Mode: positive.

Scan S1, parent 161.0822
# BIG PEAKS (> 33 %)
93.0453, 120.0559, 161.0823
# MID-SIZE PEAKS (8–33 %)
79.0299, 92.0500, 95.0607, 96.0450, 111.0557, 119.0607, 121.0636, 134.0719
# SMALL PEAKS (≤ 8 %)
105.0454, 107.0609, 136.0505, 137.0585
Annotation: Ion formula C8H9N4+; adduct and structure open. Retention time: 0.2 min.
Assigned peaks: 161.0823 precursor; 134.0719 C7H8N3+ loss of HCN; 121.0636 C6H7N3+•; 120.0559 C6H6N3+ loss of C2H3N; 119.0607 C7H7N2+ loss of CH2N2; 107.0609 C6H7N2+ loss of C2H2N2; 105.0454 C6H5N2+ loss of C2H4N2; 95.0607 C5H7N2+ loss of C3H2N2; 93.0453 C5H5N2+ loss of C3H4N2; 92.0500 C6H6N+ loss of C2H3N3; 79.0299 C4H3N2+ loss of C4H6N2

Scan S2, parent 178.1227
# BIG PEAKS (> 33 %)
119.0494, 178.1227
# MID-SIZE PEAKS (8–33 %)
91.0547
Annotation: Ion formula C11H16NO+; adduct and structure open. Retention time: 0.6 min.
Assigned peaks: 178.1227 precursor; 119.0494 C8H7O+ loss of C3H9N; 91.0547 C7H7+ loss of C4H9NO
Candidates for C11H16NO [M]+, with the chance of each: 0.51 trimethyl(phenacyl)azanium, C[N+](C)(C)CC(=O)c1ccccc1; 0.49 something else

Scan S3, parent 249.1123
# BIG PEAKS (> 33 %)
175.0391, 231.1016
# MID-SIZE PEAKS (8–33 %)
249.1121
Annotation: Likely formula C14H16O4 ([M+H]+, ion C14H17O4+). Retention time: 3.9 min.
Assigned peaks: 249.1121 precursor; 231.1016 C14H15O3+ loss of H2O; 175.0391 C10H7O3+ loss of C4H10O
Candidates for C14H16O4 [M+H]+, with the chance of each: 0.12 3-hydroxy-2-(5-hydroxypentyl)chromen-4-one, O=c1c(O)c(CCCCCO)oc2ccccc12; 0.10 7-hydroxy-3-(3-hydroxy-3-methylbutyl)chromen-2-one, CC(C)(O)CCc1cc2ccc(O)cc2oc1=O; 0.09 CC(C)(O)CCc1cc2ccc(=O)oc2cc1O; 0.69 something else

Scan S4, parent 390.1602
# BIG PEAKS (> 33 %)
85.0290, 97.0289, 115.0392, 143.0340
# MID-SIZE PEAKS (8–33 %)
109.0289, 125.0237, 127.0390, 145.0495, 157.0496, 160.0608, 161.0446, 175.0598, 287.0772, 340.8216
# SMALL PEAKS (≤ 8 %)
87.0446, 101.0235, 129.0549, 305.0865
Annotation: Likely formula C13H24O12 ([M+NH4]+, ion C13H28NO12+). Retention time: 0.6 min.
Assigned peaks: 287.0772 C12H15O8+ loss of CH13NO4; 175.0598 C7H11O5+; 161.0446 C6H9O5+; 160.0608 C6H10NO4+; 157.0496 C7H9O4+; 145.0495 C6H9O4+; 143.0340 C6H7O4+; 129.0549 C6H9O3+; 127.0390 C6H7O3+; 125.0237 C6H5O3+; 115.0392 C5H7O3+; 109.0289 C6H5O2+; 101.0235 C4H5O3+; 97.0289 C5H5O2+; 87.0446 C4H7O2+; 85.0290 C4H5O2+

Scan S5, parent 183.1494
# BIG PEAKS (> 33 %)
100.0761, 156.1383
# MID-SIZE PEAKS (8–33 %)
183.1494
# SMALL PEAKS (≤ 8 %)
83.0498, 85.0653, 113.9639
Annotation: Ion formula C10H19N2O+; adduct and structure open. Retention time: 4.0 min.
Assigned peaks: 183.1494 precursor; 156.1383 C9H18NO+ loss of HCN; 100.0761 C5H10NO+ loss of C5H9N; 85.0653 C5H9O+ loss of C5H10N2; 83.0498 C5H7O+ loss of C5H12N2

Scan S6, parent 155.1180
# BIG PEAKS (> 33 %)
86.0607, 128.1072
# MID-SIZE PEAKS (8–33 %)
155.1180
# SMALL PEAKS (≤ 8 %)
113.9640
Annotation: Likely formula C8H14N2O ([M+H]+, ion C8H15N2O+). Retention time: 3.1 min.
Assigned peaks: 155.1180 precursor; 128.1072 C7H14NO+ loss of HCN; 86.0607 C4H8NO+ loss of C4H7N
Candidates for C8H14N2O [M+H]+, with the chance of each: 0.14 4-propan-2-ylmorpholine-3-carbonitrile, CC(C)N1CCOCC1C#N; 0.03 2-methyl-2-morpholin-4-ylpropanenitrile, CC(C)(C#N)N1CCOCC1; 0.83 something else

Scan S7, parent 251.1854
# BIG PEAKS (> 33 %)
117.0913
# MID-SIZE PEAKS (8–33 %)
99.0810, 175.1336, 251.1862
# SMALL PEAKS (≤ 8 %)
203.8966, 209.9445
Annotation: Likely formula C12H26O5 ([M+H]+, ion C12H27O5+). Retention time: 3.4 min.
Assigned peaks: 251.1862 precursor; 175.1336 C9H19O3+ loss of C3H8O2; 117.0913 C6H13O2+ loss of C6H14O3; 99.0810 C6H11O+ loss of C6H16O4
Candidates for C12H26O5 [M+H]+, with the chance of each: 0.29 CC(O)COCC(C)OC(C)COCC(C)O; 0.18 Tetrapropylene glycol, CC(O)COC(C)COC(C)COC(C)CO; 0.17 CC(O)COC(C)COCC(C)OCC(C)O; 0.09 1-[2-[2-(2-hydroxypropoxy)propoxy]propoxy]propan-2-ol, CC(O)COCC(C)OCC(C)OCC(C)O; 0.09 3-[3-[3-(3-hydroxypropoxy)propoxy]propoxy]propan-1-ol, OCCCOCCCOCCCOCCCO; 0.18 something else

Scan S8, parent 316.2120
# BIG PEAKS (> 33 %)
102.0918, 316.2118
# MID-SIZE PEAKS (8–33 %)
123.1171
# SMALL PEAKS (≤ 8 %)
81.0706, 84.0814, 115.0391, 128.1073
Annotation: Likely formula C16H29NO5 ([M+H]+, ion C16H30NO5+). Retention time: 2.6 min.
Assigned peaks: 316.2118 precursor; 128.1073 C7H14NO+ loss of C9H16O4; 123.1171 C9H15+ loss of C7H15NO5; 115.0391 C5H7O3+; 102.0918 C5H12NO+; 84.0814 C5H10N+; 81.0706 C6H9+
Candidates for C16H29NO5 [M+H]+, with the chance of each: 0.11 COC(=O)CCC(=O)OCCN1C(C)(C)CC(O)CC1(C)C; 0.03 CC1(C)CC(OC(=O)CCCC(=O)O)CC(C)(C)N1CCO (in silico); 0.03 COC(=O)CCC(=O)OC1CC(C)(C)N(CCO)C(C)(C)C1 (in silico); 0.83 something else

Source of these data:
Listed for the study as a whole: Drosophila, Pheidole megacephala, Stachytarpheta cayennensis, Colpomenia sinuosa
Instrument: Q Exactive
Latitude and longitude as deposited: 21.63 N, 158.04 W
Extract: methanol-water (7:3)
Method: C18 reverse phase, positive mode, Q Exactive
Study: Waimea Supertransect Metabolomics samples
